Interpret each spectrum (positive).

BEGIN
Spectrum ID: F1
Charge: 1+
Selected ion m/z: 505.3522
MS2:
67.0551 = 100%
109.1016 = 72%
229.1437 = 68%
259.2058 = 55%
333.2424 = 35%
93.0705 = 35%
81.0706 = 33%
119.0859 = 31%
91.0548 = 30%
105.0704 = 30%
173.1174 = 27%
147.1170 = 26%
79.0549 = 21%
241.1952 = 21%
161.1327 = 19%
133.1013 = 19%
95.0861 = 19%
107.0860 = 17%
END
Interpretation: Ion formula C30H49O6+; adduct and structure open. Collision energy 27.5.
Peak formulas, by exact mass: m/z 333.2424 C21H33O3+ | m/z 259.2058 C18H27O+ | m/z 241.1952 C18H25+ | m/z 229.1437 C12H21O4+ | m/z 173.1174 C9H17O3+ | m/z 161.1327 C12H17+ | m/z 147.1170 C11H15+ | m/z 133.1013 C10H13+ | m/z 119.0859 C9H11+ | m/z 109.1016 C8H13+ | m/z 107.0860 C8H11+ | m/z 105.0704 C8H9+ | m/z 95.0861 C7H11+ | m/z 93.0705 C7H9+ | m/z 91.0548 C7H7+ | m/z 81.0706 C6H9+ | m/z 79.0549 C6H7+ | m/z 67.0551 C5H7+

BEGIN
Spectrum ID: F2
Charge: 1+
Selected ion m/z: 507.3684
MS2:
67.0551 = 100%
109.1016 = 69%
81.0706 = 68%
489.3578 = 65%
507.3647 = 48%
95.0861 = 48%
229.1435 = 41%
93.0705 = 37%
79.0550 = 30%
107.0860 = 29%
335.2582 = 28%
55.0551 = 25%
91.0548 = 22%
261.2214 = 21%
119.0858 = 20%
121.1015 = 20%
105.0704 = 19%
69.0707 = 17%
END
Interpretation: Ion formula C30H51O6+; adduct and structure open. Collision energy 27.5.
Peak formulas, by exact mass: m/z 507.3647 C30H51O6+ (precursor) | m/z 489.3578 C30H49O5+ | m/z 335.2582 C21H35O3+ | m/z 261.2214 C18H29O+ | m/z 229.1435 C12H21O4+ | m/z 121.1015 C9H13+ | m/z 119.0858 C9H11+ | m/z 109.1016 C8H13+ | m/z 107.0860 C8H11+ | m/z 105.0704 C8H9+ | m/z 95.0861 C7H11+ | m/z 93.0705 C7H9+ | m/z 91.0548 C7H7+ | m/z 81.0706 C6H9+ | m/z 79.0550 C6H7+ | m/z 69.0707 C5H9+ | m/z 67.0551 C5H7+ | m/z 55.0551 C4H7+

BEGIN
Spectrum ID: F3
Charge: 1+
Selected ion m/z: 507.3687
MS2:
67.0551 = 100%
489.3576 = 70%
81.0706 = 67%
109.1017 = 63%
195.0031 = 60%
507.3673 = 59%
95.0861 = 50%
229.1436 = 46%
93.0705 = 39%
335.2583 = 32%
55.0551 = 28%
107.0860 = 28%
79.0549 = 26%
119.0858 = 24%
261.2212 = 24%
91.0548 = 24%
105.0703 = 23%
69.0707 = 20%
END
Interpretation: Ion formula C30H51O6+; adduct and structure open. Collision energy 27.5.
Peak formulas, by exact mass: m/z 507.3673 C30H51O6+ (precursor) | m/z 489.3576 C30H49O5+ | m/z 335.2583 C21H35O3+ | m/z 261.2212 C18H29O+ | m/z 229.1436 C12H21O4+ | m/z 119.0858 C9H11+ | m/z 109.1017 C8H13+ | m/z 107.0860 C8H11+ | m/z 105.0703 C8H9+ | m/z 95.0861 C7H11+ | m/z 93.0705 C7H9+ | m/z 91.0548 C7H7+ | m/z 81.0706 C6H9+ | m/z 79.0549 C6H7+ | m/z 69.0707 C5H9+ | m/z 67.0551 C5H7+ | m/z 55.0551 C4H7+

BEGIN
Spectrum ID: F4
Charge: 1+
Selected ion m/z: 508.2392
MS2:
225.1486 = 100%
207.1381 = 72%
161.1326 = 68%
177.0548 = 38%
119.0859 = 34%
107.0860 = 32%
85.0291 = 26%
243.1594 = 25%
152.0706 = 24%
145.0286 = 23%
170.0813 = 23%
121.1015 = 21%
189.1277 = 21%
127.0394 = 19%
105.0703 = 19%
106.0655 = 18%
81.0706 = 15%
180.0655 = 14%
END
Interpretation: Tentative composition C22H38NO12+. Collision energy 27.5.
Peak formulas, by exact mass: m/z 243.1594 C13H23O4+ | m/z 225.1486 C13H21O3+ | m/z 207.1381 C13H19O2+ | m/z 189.1277 C13H17O+ | m/z 180.0655 C9H10NO3+ | m/z 177.0548 C10H9O3+ | m/z 170.0813 C8H12NO3+ | m/z 161.1326 C12H17+ | m/z 152.0706 C8H10NO2+ | m/z 145.0286 C9H5O2+ | m/z 127.0394 C6H7O3+ | m/z 121.1015 C9H13+ | m/z 119.0859 C9H11+ | m/z 107.0860 C8H11+ | m/z 105.0703 C8H9+ | m/z 85.0291 C4H5O2+ | m/z 81.0706 C6H9+

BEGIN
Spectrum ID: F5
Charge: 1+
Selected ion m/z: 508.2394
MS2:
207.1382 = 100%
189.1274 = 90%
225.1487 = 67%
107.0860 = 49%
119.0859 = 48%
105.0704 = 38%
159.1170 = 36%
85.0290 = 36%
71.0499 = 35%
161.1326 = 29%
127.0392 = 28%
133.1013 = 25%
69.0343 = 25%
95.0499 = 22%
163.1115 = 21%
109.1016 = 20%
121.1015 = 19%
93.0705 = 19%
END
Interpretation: C22H38NO12+; most likely C22H34O12 as [M+NH4]+. No structure assigned. Collision energy 27.5.
Peak formulas, by exact mass: m/z 225.1487 C13H21O3+ | m/z 207.1382 C13H19O2+ | m/z 189.1274 C13H17O+ | m/z 163.1115 C11H15O+ | m/z 161.1326 C12H17+ | m/z 159.1170 C12H15+ | m/z 133.1013 C10H13+ | m/z 127.0392 C6H7O3+ | m/z 121.1015 C9H13+ | m/z 119.0859 C9H11+ | m/z 109.1016 C8H13+ | m/z 107.0860 C8H11+ | m/z 105.0704 C8H9+ | m/z 95.0499 C6H7O+ | m/z 93.0705 C7H9+ | m/z 85.0290 C4H5O2+ | m/z 71.0499 C4H7O+ | m/z 69.0343 C4H5O+

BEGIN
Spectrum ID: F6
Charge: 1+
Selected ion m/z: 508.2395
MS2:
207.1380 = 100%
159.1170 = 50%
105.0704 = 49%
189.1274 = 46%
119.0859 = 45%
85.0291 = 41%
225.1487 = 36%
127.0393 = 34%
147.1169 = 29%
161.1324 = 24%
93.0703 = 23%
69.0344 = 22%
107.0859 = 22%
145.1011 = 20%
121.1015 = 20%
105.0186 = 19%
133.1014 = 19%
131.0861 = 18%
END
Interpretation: C22H38NO12+; most likely C22H34O12 as [M+NH4]+. No structure assigned. Collision energy 27.5.
Peak formulas, by exact mass: m/z 225.1487 C13H21O3+ | m/z 207.1380 C13H19O2+ | m/z 189.1274 C13H17O+ | m/z 161.1324 C12H17+ | m/z 159.1170 C12H15+ | m/z 147.1169 C11H15+ | m/z 145.1011 C11H13+ | m/z 133.1014 C10H13+ | m/z 131.0861 C10H11+ | m/z 127.0393 C6H7O3+ | m/z 121.1015 C9H13+ | m/z 119.0859 C9H11+ | m/z 107.0859 C8H11+ | m/z 105.0704 C8H9+ | m/z 105.0186 C3H5O4+ | m/z 93.0703 C7H9+ | m/z 85.0291 C4H5O2+ | m/z 69.0344 C4H5O+

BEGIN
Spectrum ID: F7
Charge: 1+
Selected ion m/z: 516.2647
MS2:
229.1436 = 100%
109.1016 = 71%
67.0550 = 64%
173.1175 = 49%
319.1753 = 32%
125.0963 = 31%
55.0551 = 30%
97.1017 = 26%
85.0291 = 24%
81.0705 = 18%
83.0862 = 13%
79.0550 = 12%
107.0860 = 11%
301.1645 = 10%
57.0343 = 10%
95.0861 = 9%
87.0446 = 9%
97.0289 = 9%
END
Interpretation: C21H42NO13+; most likely C21H38O13 as [M+NH4]+. No structure assigned. Collision energy 27.5.
Peak formulas, by exact mass: m/z 319.1753 C15H27O7+ | m/z 229.1436 C12H21O4+ | m/z 173.1175 C9H17O3+ | m/z 125.0963 C8H13O+ | m/z 109.1016 C8H13+ | m/z 107.0860 C8H11+ | m/z 97.1017 C7H13+ | m/z 97.0289 C5H5O2+ | m/z 95.0861 C7H11+ | m/z 87.0446 C4H7O2+ | m/z 85.0291 C4H5O2+ | m/z 83.0862 C6H11+ | m/z 81.0705 C6H9+ | m/z 79.0550 C6H7+ | m/z 67.0550 C5H7+ | m/z 57.0343 C3H5O+ | m/z 55.0551 C4H7+

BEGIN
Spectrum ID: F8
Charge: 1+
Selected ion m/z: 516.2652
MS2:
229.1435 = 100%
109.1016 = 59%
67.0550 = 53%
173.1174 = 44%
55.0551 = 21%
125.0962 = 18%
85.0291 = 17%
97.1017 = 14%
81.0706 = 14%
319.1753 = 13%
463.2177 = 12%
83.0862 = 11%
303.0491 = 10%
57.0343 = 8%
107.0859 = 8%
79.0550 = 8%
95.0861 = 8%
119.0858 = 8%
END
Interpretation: C21H42NO13+; most likely C21H38O13 as [M+NH4]+. No structure assigned. Collision energy 27.5.
Peak formulas, by exact mass: m/z 463.2177 C21H35O11+ | m/z 319.1753 C15H27O7+ | m/z 229.1435 C12H21O4+ | m/z 173.1174 C9H17O3+ | m/z 125.0962 C8H13O+ | m/z 119.0858 C9H11+ | m/z 109.1016 C8H13+ | m/z 107.0859 C8H11+ | m/z 97.1017 C7H13+ | m/z 95.0861 C7H11+ | m/z 85.0291 C4H5O2+ | m/z 83.0862 C6H11+ | m/z 81.0706 C6H9+ | m/z 79.0550 C6H7+ | m/z 67.0550 C5H7+ | m/z 57.0343 C3H5O+ | m/z 55.0551 C4H7+

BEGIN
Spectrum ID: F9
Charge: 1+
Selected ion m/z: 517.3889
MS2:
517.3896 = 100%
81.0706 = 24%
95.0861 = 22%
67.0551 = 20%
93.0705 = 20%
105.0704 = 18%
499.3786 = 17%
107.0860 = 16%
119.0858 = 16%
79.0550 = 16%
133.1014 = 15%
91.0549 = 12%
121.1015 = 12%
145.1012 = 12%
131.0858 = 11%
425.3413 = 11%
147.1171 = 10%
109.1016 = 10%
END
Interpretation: Ion formula C32H53O5+; adduct and structure open. Collision energy 27.5.
Peak formulas, by exact mass: m/z 517.3896 C32H53O5+ (precursor) | m/z 499.3786 C32H51O4+ | m/z 425.3413 C29H45O2+ | m/z 147.1171 C11H15+ | m/z 145.1012 C11H13+ | m/z 133.1014 C10H13+ | m/z 131.0858 C10H11+ | m/z 121.1015 C9H13+ | m/z 119.0858 C9H11+ | m/z 109.1016 C8H13+ | m/z 107.0860 C8H11+ | m/z 105.0704 C8H9+ | m/z 95.0861 C7H11+ | m/z 93.0705 C7H9+ | m/z 91.0549 C7H7+ | m/z 81.0706 C6H9+ | m/z 79.0550 C6H7+ | m/z 67.0551 C5H7+

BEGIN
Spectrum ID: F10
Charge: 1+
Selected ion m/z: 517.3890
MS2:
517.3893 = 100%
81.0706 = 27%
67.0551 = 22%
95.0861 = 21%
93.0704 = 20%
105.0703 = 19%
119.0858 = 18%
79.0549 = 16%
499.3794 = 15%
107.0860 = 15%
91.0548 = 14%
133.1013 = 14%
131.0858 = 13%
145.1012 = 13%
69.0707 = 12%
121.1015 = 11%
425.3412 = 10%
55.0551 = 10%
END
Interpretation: Ion formula C32H53O5+; adduct and structure open. Collision energy 27.5.
Peak formulas, by exact mass: m/z 517.3893 C32H53O5+ (precursor) | m/z 499.3794 C32H51O4+ | m/z 425.3412 C29H45O2+ | m/z 145.1012 C11H13+ | m/z 133.1013 C10H13+ | m/z 131.0858 C10H11+ | m/z 121.1015 C9H13+ | m/z 119.0858 C9H11+ | m/z 107.0860 C8H11+ | m/z 105.0703 C8H9+ | m/z 95.0861 C7H11+ | m/z 93.0704 C7H9+ | m/z 91.0548 C7H7+ | m/z 81.0706 C6H9+ | m/z 79.0549 C6H7+ | m/z 69.0707 C5H9+ | m/z 67.0551 C5H7+ | m/z 55.0551 C4H7+

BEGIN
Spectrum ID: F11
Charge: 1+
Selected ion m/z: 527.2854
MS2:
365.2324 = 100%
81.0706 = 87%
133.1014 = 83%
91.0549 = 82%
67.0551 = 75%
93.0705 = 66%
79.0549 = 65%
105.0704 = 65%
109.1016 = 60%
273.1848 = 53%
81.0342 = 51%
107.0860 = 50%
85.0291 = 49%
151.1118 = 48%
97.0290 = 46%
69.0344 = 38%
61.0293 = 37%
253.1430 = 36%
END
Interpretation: Ion formula C27H43O10+; adduct and structure open. Collision energy 27.5.
Peak formulas, by exact mass: m/z 365.2324 C21H33O5+ | m/z 273.1848 C18H25O2+ | m/z 151.1118 C10H15O+ | m/z 133.1014 C10H13+ | m/z 109.1016 C8H13+ | m/z 107.0860 C8H11+ | m/z 105.0704 C8H9+ | m/z 97.0290 C5H5O2+ | m/z 93.0705 C7H9+ | m/z 91.0549 C7H7+ | m/z 85.0291 C4H5O2+ | m/z 81.0706 C6H9+ | m/z 81.0342 C5H5O+ | m/z 79.0549 C6H7+ | m/z 69.0344 C4H5O+ | m/z 67.0551 C5H7+ | m/z 61.0293 C2H5O2+

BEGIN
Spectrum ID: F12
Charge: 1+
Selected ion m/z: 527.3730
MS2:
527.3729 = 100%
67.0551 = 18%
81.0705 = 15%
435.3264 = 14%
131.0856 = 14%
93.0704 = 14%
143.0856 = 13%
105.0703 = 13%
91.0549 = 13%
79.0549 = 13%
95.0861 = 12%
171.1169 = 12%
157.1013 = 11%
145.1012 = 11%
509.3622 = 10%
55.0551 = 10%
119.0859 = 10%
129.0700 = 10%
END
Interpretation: Ion formula C33H51O5+; adduct and structure open. Collision energy 27.5.
Peak formulas, by exact mass: m/z 527.3729 C33H51O5+ (precursor) | m/z 509.3622 C33H49O4+ | m/z 435.3264 C30H43O2+ | m/z 171.1169 C13H15+ | m/z 157.1013 C12H13+ | m/z 145.1012 C11H13+ | m/z 143.0856 C11H11+ | m/z 131.0856 C10H11+ | m/z 129.0700 C10H9+ | m/z 119.0859 C9H11+ | m/z 105.0703 C8H9+ | m/z 95.0861 C7H11+ | m/z 93.0704 C7H9+ | m/z 91.0549 C7H7+ | m/z 81.0705 C6H9+ | m/z 79.0549 C6H7+ | m/z 67.0551 C5H7+ | m/z 55.0551 C4H7+

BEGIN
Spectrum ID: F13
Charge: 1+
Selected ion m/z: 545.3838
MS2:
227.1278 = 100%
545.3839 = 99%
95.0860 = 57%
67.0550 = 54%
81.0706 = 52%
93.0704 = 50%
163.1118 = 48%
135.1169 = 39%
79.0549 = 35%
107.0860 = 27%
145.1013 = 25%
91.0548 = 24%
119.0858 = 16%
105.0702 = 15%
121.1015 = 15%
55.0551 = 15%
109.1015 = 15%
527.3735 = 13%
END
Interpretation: Ion formula C33H53O6+; adduct and structure open. Collision energy 27.5.
Peak formulas, by exact mass: m/z 545.3839 C33H53O6+ (precursor) | m/z 527.3735 C33H51O5+ | m/z 227.1278 C12H19O4+ | m/z 163.1118 C11H15O+ | m/z 145.1013 C11H13+ | m/z 135.1169 C10H15+ | m/z 121.1015 C9H13+ | m/z 119.0858 C9H11+ | m/z 109.1015 C8H13+ | m/z 107.0860 C8H11+ | m/z 105.0702 C8H9+ | m/z 95.0860 C7H11+ | m/z 93.0704 C7H9+ | m/z 91.0548 C7H7+ | m/z 81.0706 C6H9+ | m/z 79.0549 C6H7+ | m/z 67.0550 C5H7+ | m/z 55.0551 C4H7+

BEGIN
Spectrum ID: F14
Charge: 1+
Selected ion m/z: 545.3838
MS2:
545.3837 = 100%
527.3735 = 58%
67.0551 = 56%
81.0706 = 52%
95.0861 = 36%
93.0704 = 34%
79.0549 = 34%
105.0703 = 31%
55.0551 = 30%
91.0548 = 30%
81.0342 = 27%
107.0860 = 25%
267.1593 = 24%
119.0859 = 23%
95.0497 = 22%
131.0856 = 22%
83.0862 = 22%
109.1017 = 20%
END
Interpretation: Ion formula C33H53O6+; adduct and structure open. Collision energy 27.5.
Peak formulas, by exact mass: m/z 545.3837 C33H53O6+ (precursor) | m/z 527.3735 C33H51O5+ | m/z 267.1593 C15H23O4+ | m/z 131.0856 C10H11+ | m/z 119.0859 C9H11+ | m/z 109.1017 C8H13+ | m/z 107.0860 C8H11+ | m/z 105.0703 C8H9+ | m/z 95.0861 C7H11+ | m/z 95.0497 C6H7O+ | m/z 93.0704 C7H9+ | m/z 91.0548 C7H7+ | m/z 83.0862 C6H11+ | m/z 81.0706 C6H9+ | m/z 81.0342 C5H5O+ | m/z 79.0549 C6H7+ | m/z 67.0551 C5H7+ | m/z 55.0551 C4H7+

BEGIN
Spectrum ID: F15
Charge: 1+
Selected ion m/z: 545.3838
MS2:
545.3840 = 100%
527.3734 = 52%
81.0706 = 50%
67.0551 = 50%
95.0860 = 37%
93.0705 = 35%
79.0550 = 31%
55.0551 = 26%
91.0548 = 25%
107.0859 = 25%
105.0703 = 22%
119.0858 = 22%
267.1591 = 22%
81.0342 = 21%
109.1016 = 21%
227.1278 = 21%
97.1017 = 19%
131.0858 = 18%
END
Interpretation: Ion formula C33H53O6+; adduct and structure open. Collision energy 27.5.
Peak formulas, by exact mass: m/z 545.3840 C33H53O6+ (precursor) | m/z 527.3734 C33H51O5+ | m/z 267.1591 C15H23O4+ | m/z 227.1278 C12H19O4+ | m/z 131.0858 C10H11+ | m/z 119.0858 C9H11+ | m/z 109.1016 C8H13+ | m/z 107.0859 C8H11+ | m/z 105.0703 C8H9+ | m/z 97.1017 C7H13+ | m/z 95.0860 C7H11+ | m/z 93.0705 C7H9+ | m/z 91.0548 C7H7+ | m/z 81.0706 C6H9+ | m/z 81.0342 C5H5O+ | m/z 79.0550 C6H7+ | m/z 67.0551 C5H7+ | m/z 55.0551 C4H7+

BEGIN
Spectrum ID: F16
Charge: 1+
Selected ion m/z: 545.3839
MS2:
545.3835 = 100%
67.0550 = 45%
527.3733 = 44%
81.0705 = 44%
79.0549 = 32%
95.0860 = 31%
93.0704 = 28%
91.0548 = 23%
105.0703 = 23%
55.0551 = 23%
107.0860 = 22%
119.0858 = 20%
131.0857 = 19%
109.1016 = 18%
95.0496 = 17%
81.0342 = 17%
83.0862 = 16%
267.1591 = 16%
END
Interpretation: Ion formula C33H53O6+; adduct and structure open. Collision energy 27.5.
Peak formulas, by exact mass: m/z 545.3835 C33H53O6+ (precursor) | m/z 527.3733 C33H51O5+ | m/z 267.1591 C15H23O4+ | m/z 131.0857 C10H11+ | m/z 119.0858 C9H11+ | m/z 109.1016 C8H13+ | m/z 107.0860 C8H11+ | m/z 105.0703 C8H9+ | m/z 95.0860 C7H11+ | m/z 95.0496 C6H7O+ | m/z 93.0704 C7H9+ | m/z 91.0548 C7H7+ | m/z 83.0862 C6H11+ | m/z 81.0705 C6H9+ | m/z 81.0342 C5H5O+ | m/z 79.0549 C6H7+ | m/z 67.0550 C5H7+ | m/z 55.0551 C4H7+

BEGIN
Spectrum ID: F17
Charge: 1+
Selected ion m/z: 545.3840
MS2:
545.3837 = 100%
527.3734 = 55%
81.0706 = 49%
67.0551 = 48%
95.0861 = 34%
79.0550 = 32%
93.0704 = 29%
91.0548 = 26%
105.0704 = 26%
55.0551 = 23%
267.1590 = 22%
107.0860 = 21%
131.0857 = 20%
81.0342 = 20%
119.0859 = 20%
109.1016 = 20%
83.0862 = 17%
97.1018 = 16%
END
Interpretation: Ion formula C33H53O6+; adduct and structure open. Collision energy 27.5.
Peak formulas, by exact mass: m/z 545.3837 C33H53O6+ (precursor) | m/z 527.3734 C33H51O5+ | m/z 267.1590 C15H23O4+ | m/z 131.0857 C10H11+ | m/z 119.0859 C9H11+ | m/z 109.1016 C8H13+ | m/z 107.0860 C8H11+ | m/z 105.0704 C8H9+ | m/z 97.1018 C7H13+ | m/z 95.0861 C7H11+ | m/z 93.0704 C7H9+ | m/z 91.0548 C7H7+ | m/z 83.0862 C6H11+ | m/z 81.0706 C6H9+ | m/z 81.0342 C5H5O+ | m/z 79.0550 C6H7+ | m/z 67.0551 C5H7+ | m/z 55.0551 C4H7+

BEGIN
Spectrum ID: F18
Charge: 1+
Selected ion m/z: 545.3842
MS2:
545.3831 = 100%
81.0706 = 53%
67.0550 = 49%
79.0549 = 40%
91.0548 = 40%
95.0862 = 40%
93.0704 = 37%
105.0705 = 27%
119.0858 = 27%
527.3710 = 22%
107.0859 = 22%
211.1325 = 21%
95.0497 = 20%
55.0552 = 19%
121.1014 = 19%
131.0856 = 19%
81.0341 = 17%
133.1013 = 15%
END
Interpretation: Ion formula C33H53O6+; adduct and structure open. Collision energy 27.5.
Peak formulas, by exact mass: m/z 545.3831 C33H53O6+ (precursor) | m/z 211.1325 C12H19O3+ | m/z 133.1013 C10H13+ | m/z 131.0856 C10H11+ | m/z 121.1014 C9H13+ | m/z 119.0858 C9H11+ | m/z 107.0859 C8H11+ | m/z 105.0705 C8H9+ | m/z 95.0862 C7H11+ | m/z 95.0497 C6H7O+ | m/z 93.0704 C7H9+ | m/z 91.0548 C7H7+ | m/z 81.0706 C6H9+ | m/z 81.0341 C5H5O+ | m/z 79.0549 C6H7+ | m/z 67.0550 C5H7+ | m/z 55.0552 C4H7+

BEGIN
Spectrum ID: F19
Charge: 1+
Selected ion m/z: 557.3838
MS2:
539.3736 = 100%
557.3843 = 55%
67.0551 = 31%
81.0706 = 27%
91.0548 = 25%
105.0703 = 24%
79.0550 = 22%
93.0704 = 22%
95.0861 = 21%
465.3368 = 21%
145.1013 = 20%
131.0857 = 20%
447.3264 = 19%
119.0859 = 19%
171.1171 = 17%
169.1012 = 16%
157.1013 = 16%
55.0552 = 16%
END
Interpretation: Ion formula C34H53O6+; adduct and structure open. Collision energy 27.5.
Peak formulas, by exact mass: m/z 557.3843 C34H53O6+ (precursor) | m/z 539.3736 C34H51O5+ | m/z 465.3368 C31H45O3+ | m/z 447.3264 C31H43O2+ | m/z 171.1171 C13H15+ | m/z 169.1012 C13H13+ | m/z 157.1013 C12H13+ | m/z 145.1013 C11H13+ | m/z 131.0857 C10H11+ | m/z 119.0859 C9H11+ | m/z 105.0703 C8H9+ | m/z 95.0861 C7H11+ | m/z 93.0704 C7H9+ | m/z 91.0548 C7H7+ | m/z 81.0706 C6H9+ | m/z 79.0550 C6H7+ | m/z 67.0551 C5H7+ | m/z 55.0552 C4H7+

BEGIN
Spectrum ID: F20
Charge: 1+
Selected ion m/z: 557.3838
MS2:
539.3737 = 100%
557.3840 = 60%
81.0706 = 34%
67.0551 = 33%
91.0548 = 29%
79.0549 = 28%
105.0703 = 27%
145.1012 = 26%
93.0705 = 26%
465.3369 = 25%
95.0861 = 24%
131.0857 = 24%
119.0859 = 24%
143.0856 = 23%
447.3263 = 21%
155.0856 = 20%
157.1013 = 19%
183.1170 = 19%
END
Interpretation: Ion formula C34H53O6+; adduct and structure open. Collision energy 27.5.
Peak formulas, by exact mass: m/z 557.3840 C34H53O6+ (precursor) | m/z 539.3737 C34H51O5+ | m/z 465.3369 C31H45O3+ | m/z 447.3263 C31H43O2+ | m/z 183.1170 C14H15+ | m/z 157.1013 C12H13+ | m/z 155.0856 C12H11+ | m/z 145.1012 C11H13+ | m/z 143.0856 C11H11+ | m/z 131.0857 C10H11+ | m/z 119.0859 C9H11+ | m/z 105.0703 C8H9+ | m/z 95.0861 C7H11+ | m/z 93.0705 C7H9+ | m/z 91.0548 C7H7+ | m/z 81.0706 C6H9+ | m/z 79.0549 C6H7+ | m/z 67.0551 C5H7+

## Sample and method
Source given for the study: Musa balbisiana
Mass spectrometer: Q Exactive
Project: Reference metabolome of Musa balbisiana, several tissues, redundant spectra removed
